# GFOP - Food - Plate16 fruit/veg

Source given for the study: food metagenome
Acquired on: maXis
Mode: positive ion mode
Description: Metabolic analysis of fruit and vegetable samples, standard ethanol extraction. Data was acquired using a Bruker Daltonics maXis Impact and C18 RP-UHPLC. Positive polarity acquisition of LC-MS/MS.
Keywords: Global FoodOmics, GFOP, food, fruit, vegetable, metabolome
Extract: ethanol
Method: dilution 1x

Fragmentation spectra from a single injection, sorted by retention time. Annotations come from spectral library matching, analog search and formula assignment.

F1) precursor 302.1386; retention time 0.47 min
[156.080, 128] [C11H10N+ (C6H10O4 lost)]  [168.080, 120] [C12H10N+ (C5H10O4 lost)]  [170.059, 80] [C11H8NO+ (C6H12O3 lost)]  [170.096, 216] [C12H12N+ (C5H8O4 lost)]  [172.076, 205] [C11H10NO+ (C6H10O3 lost)]  [181.089, 265] [C13H11N+•]  [182.095, 195]  [184.075, 62] [C12H10NO+ (C5H10O3 lost)]  [195.104, 117] [C14H13N+•]  [196.075, 279] [C13H10NO+ (C4H10O3 lost)]  [198.092, 86] [C13H12NO+ (C4H8O3 lost)]  [200.071, 168] [C12H10NO2+ (C5H10O2 lost)]  [210.091, 999] [C14H12NO+ (C3H8O3 lost)]  [210.126, 96]  [211.094, 119]  [226.121, 204]  [236.106, 67] [C16H14NO+ (CH6O3 lost)]  [238.121, 242] [C16H16NO+ (CH2O2 + H2O lost)]  [256.132, 63] [C16H18NO2+ (CH2O2 lost)]  [266.118, 99] [C17H16NO2+ (2 H2O lost)]  [284.127, 122] [C17H18NO3+ (H2O lost)]  [302.139, 634] [C17H20NO4+ (precursor)]
ID: Likely formula C17H19NO4 ([M+H]+, ion C17H20NO4+). Estimated probability 0.97.

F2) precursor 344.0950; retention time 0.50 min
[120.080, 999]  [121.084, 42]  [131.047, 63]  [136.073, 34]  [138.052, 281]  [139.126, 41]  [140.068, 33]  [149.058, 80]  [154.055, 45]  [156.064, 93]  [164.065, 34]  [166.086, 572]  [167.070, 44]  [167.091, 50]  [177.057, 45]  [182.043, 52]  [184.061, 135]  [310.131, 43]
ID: Unknown.

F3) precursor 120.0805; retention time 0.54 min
[65.038, 21]  [77.039, 242] [C6H5+ (C2H5N lost)]  [80.048, 21]  [91.054, 310] [C7H7+ (CH3N lost)]  [92.056, 38]  [95.049, 347]  [102.047, 61]  [103.054, 999] [C8H7+ (NH3 lost)]  [104.057, 107]  [105.044, 682]  [106.047, 44]  [118.065, 85]  [120.080, 207] [C8H10N+ (precursor)]
ID: The ion is C8H10N+. May be an in-source fragment. Estimated probability 0.94.

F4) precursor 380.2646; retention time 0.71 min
[90.055, 191] [C3H8NO2+]  [98.024, 35]  [103.074, 24]  [116.033, 52] [C4H6NO3+]  [124.076, 42] [C7H10NO+]  [142.086, 73] [C7H12NO2+]  [145.105, 24]  [149.060, 25]  [160.097, 30]  [174.113, 28]  [184.096, 213] [C9H14NO3+ (C9H24O4 lost)]  [202.108, 426] [C9H16NO4+ (C9H22O3 lost)]  [203.110, 33]  [220.117, 999] [C9H18NO5+ (C9H20O2 lost)]  [221.121, 64]  [308.220, 20]  [344.245, 72]  [345.250, 22]  [362.252, 104] [C18H36NO6+ (H2O lost)]  [363.254, 29]
ID: Best ion formula, uncertain: C18H38NO7+. Estimated probability 0.53.

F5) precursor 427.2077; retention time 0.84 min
[117.033, 23]  [145.028, 275] [C9H5O2+]  [146.032, 30]  [149.061, 22]  [177.054, 999] [C10H9O3+]  [178.058, 123]  [248.128, 32]
ID: Likely formula C20H30N2O8 ([M+H]+, ion C20H31N2O8+). Estimated probability 0.94.
Ranked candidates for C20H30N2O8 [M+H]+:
COc1cc(C=CC(=O)NCCCCNCC(=O)C(O)C(O)C(O)CO)ccc1O (in silico), p=0.21
something else, p=0.79

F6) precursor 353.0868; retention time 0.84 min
[145.028, 119] [C9H5O2+]  [146.036, 48]  [147.044, 107] [C9H7O2+]  [149.058, 44]  [159.043, 53] [C10H7O2+ (C6H10O7 lost)]  [161.060, 84] [C10H9O2+ (C6H8O7 lost)]  [163.039, 128] [C9H7O3+ (C7H10O6 lost)]  [177.054, 271] [C10H9O3+ (C6H8O6 lost)]  [187.040, 73]  [189.056, 48]  [191.033, 68] [C10H7O4+ (C6H10O5 lost)]  [191.069, 57]  [202.027, 91]  [215.033, 93] [C12H7O4+ (C4H10O5 lost)]  [217.049, 999] [C12H9O4+ (C4H8O5 lost)]  [218.051, 128]  [219.065, 136] [C12H11O4+ (C4H6O5 lost)]  [229.048, 67] [C13H9O4+ (C3H8O5 lost)]  [245.044, 113] [C13H9O5+ (C3H8O4 lost)]  [247.059, 103] [C13H11O5+ (C3H6O4 lost)]  [275.053, 70]  [293.065, 72] [C14H13O7+ (C2H4O2 lost)]
ID: Likely formula C16H16O9 ([M+H]+, ion C16H17O9+). Estimated probability 0.94.

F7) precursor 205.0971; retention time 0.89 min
[91.054, 55] [C7H7+ (C4H6N2O2 lost)]  [115.054, 171] [C9H7+ (C2H6N2O2 lost)]  [116.057, 22]  [117.059, 132]  [118.065, 917] [C8H8N+ (*c1c[nH]c2ccccc12)]  [119.068, 55]  [130.065, 187] [C9H8N+ indolylmethyl (quinolinium)]  [131.070, 23]  [132.080, 314] [C9H10N+ (*Cc1c[nH]c2ccccc12)]  [133.084, 22]  [142.065, 244] [C10H8N+ (CH5NO2 lost)]  [143.072, 489] [C10H9N+•]  [144.080, 463] [C10H10N+ (CH3NO2 lost)]  [145.083, 37]  [146.060, 999] [C9H8NO+ (C2H5NO lost)]  [147.063, 64]  [155.060, 50]  [159.092, 160] [C10H11N2+ tryptophan immonium]  [160.076, 30]  [170.060, 191] [C11H8NO+ (H2O + NH3 lost)]  [188.071, 154] [C11H10NO2+ (NH3 lost)]
ID: [M+H]+, C11H12N2O2, c1ccc2c(CC(N)C(=O)O)c[nH]c2c1, Tryptophan [level 2]

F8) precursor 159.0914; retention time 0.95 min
[91.054, 34]  [103.053, 48] [C8H7+ (C2H4N2 lost)]  [105.040, 26]  [105.070, 79] [C8H9+ (C2H2N2 lost)]  [115.054, 585] [C9H7+ (CH4N2 lost)]  [116.051, 124]  [117.057, 999] [C8H7N+•]  [118.062, 56]  [130.065, 923] [C9H8N+ (CH3N lost)]  [131.071, 112]  [132.047, 42]  [132.080, 600] [C9H10N+ (HCN lost)]  [133.082, 54]  [140.048, 91]  [141.058, 52]  [142.065, 322] [C10H8N+ (NH3 lost)]  [143.070, 121]  [159.092, 109] [C10H11N2+ (precursor)]
ID: Likely formula C10H10N2 ([M+H]+, ion C10H11N2+). Estimated probability 0.94.
Ranked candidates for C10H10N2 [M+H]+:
1,2,3,4-tetrahydropyrrolo[2,3-b]indole, c1ccc2c3c([nH]c2c1)NCC3, p=0.39
3-(aziridin-2-yl)-1H-indole, c1ccc2c(C3CN3)c[nH]c2c1, p=0.10
2-(1H-indol-3-yl)ethanimine, N=CCc1c[nH]c2ccccc12, p=0.06
something else, p=0.45

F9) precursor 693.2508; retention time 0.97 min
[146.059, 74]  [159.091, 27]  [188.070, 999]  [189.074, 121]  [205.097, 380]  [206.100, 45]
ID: No annotation.

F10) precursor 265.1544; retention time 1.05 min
[89.038, 34] [C7H5+ (C7H16N2O3 lost)]  [117.033, 188] [C8H5O+ (C6H16N2O2 lost)]  [118.038, 22]  [134.037, 27]  [145.028, 895] [C9H5O2+ (C5H16N2O lost)]  [146.032, 74]  [149.060, 185] [C9H9O2+ (*C=Cc1ccc(O)c(OC)c1)]  [177.055, 999] [C10H9O3+ feruloyl acylium]  [178.058, 78]
ID: C14H20N2O3, seen as [M+H]+. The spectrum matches Feruloylputrescine, COc1cc(C=CC(=O)NCCCCN)ccc1O (MSI level 2).

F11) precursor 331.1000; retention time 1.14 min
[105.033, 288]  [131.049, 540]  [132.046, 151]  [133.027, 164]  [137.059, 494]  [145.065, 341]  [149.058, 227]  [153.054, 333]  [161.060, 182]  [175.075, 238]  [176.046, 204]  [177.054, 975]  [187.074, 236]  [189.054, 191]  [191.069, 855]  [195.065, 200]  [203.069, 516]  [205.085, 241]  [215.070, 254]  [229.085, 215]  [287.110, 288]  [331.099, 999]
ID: Unknown.

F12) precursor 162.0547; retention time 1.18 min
[89.038, 111] [C7H5+ (C2H3NO2 lost)]  [90.040, 9]  [92.050, 16] [C6H6N+ (C3H2O2 lost)]  [94.065, 13]  [105.044, 9]  [116.049, 389] [C8H6N+ (CH2O2 lost)]  [117.053, 21]  [120.044, 59] [C7H6NO+ (C2H2O lost)]  [129.043, 17]  [134.060, 32] [C8H8NO+ (CO lost)]  [144.044, 176] [C9H6NO+ (H2O lost)]  [145.046, 12]  [154.040, 10]  [162.055, 999] [C9H8NO2+ (precursor)]
ID: The ion is C9H8NO2+. Estimated probability 1.00.

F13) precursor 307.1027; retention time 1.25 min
[81.034, 91] [C5H5O+]  [85.028, 245] [C4H5O2+]  [97.028, 298] [C5H5O2+]  [98.974, 41]  [99.044, 525] [C5H7O2+]  [103.038, 489] [C4H7O3+]  [109.029, 203] [C6H5O2+ (C6H14O7 lost)]  [110.033, 44]  [125.098, 53]  [126.009, 123]  [127.038, 999] [C6H7O3+ (C6H12O6 lost)]  [128.043, 71]  [144.021, 69]  [145.050, 341] [C6H9O4+ (C6H10O5 lost)]  [187.061, 43]  [248.055, 36]
ID: The ion is C12H19O9+. Estimated probability 1.00.
Ranked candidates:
CC(O)(CC(=O)O)CC(=O)OCC1OC(O)C(O)C(O)C1O as [M+H-H2O]+, p=0.30
OCC1=CC(O)C(O)C(OC2C(CO)OC(O)C(O)C2O)O1 as [M+H-H2O]+, p=0.04
CC(=O)OCC1OC(OC2COC(=O)C2)C(O)C(O)C1O as [M+H]+ (in silico), p=0.04
something else, p=0.62

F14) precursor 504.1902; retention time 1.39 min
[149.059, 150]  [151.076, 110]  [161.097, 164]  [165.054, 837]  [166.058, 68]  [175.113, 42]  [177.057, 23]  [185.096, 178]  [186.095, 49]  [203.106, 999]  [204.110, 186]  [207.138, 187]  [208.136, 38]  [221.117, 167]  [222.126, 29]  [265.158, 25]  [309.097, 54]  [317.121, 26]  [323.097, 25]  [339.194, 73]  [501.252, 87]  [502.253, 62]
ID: Not annotated.

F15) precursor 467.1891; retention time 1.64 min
[185.042, 21]  [287.126, 116] [C15H20NaO4+ (C6H12O6 lost)]  [288.131, 23]  [305.136, 999] [C15H22NaO5+ (C6H10O5 lost)]  [306.139, 192]  [309.098, 20]  [321.099, 41]  [339.110, 88]  [467.188, 352] [C21H32NaO10+ (precursor)]
ID: Likely formula C21H32O10 ([M+Na]+, ion C21H32NaO10+). Estimated probability 0.98.

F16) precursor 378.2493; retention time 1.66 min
[85.029, 91]  [91.055, 89] [C7H7+]  [109.027, 131] [C6H5O2+]  [119.086, 123] [C9H11+]  [127.039, 124] [C6H7O3+]  [131.083, 103]  [133.100, 104] [C10H13+]  [143.085, 110] [C11H11+]  [145.099, 125]  [147.079, 90]  [159.028, 130] [C6H7O5+]  [171.118, 127]  [201.165, 96]  [218.081, 480]  [260.125, 109]  [306.208, 270]  [324.218, 514]  [325.218, 98]  [342.227, 999] [C18H32NO5+ (2 H2O lost)]  [343.230, 171]  [360.239, 415] [C18H34NO6+ (H2O lost)]  [362.124, 123]
ID: Likely formula C18H35NO7 ([M+H]+, ion C18H36NO7+). Class: Pyrrolidines. Estimated probability 0.91.

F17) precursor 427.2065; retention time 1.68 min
[145.028, 185] [C9H5O2+]  [149.059, 22]  [150.091, 25]  [167.118, 30]  [177.054, 999] [C10H9O3+]  [178.058, 132]  [198.113, 23]  [248.129, 43]  [265.145, 45]  [343.165, 146] [C19H23N2O4+ (CH8O4 lost)]  [344.169, 31]  [373.176, 23]
ID: Likely formula C20H30N2O8 ([M+H]+, ion C20H31N2O8+). Estimated probability 0.95.
Ranked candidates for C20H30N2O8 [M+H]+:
COc1cc(C=CC(=O)NCCCCNCC(=O)C(O)C(O)C(O)CO)ccc1O (in silico), p=0.21
something else, p=0.79

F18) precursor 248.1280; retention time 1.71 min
[117.033, 162] [C8H5O+ (C6H13NO2 lost)]  [143.049, 38]  [145.028, 802] [C9H5O2+ (C5H13NO lost)]  [146.032, 67]  [149.060, 167] [C9H9O2+ (C5H9NO lost)]  [177.055, 999] [C10H9O3+ (C4H9N lost)]  [178.057, 57]  [248.128, 94] [C14H18NO3+ (precursor)]
ID: The ion is C14H18NO3+. Estimated probability 1.00.

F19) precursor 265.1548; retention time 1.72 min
[89.039, 34] [C7H5+ (C7H16N2O3 lost)]  [117.033, 243] [C8H5O+ (C6H16N2O2 lost)]  [118.037, 20]  [134.036, 33]  [145.028, 882] [C9H5O2+ (C5H16N2O lost)]  [146.032, 75]  [149.060, 227] [C9H9O2+ (*C=Cc1ccc(O)c(OC)c1)]  [177.055, 999] [C10H9O3+ feruloyl acylium]  [178.058, 88]
ID: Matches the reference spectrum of Feruloylputrescine. Formula C14H20N2O3, ion [M+H]+, structure NCCCCNC(=O)C=Cc1ccc(O)c(OC)c1.

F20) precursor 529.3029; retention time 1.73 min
[145.028, 47] [C9H5O2+]  [177.054, 999] [C10H9O3+]  [178.058, 121]  [248.128, 101] [C14H18NO3+]  [265.154, 864] [C14H21N2O3+]  [266.158, 151]
ID: The ion is C28H41N4O6+. Estimated probability 0.99.
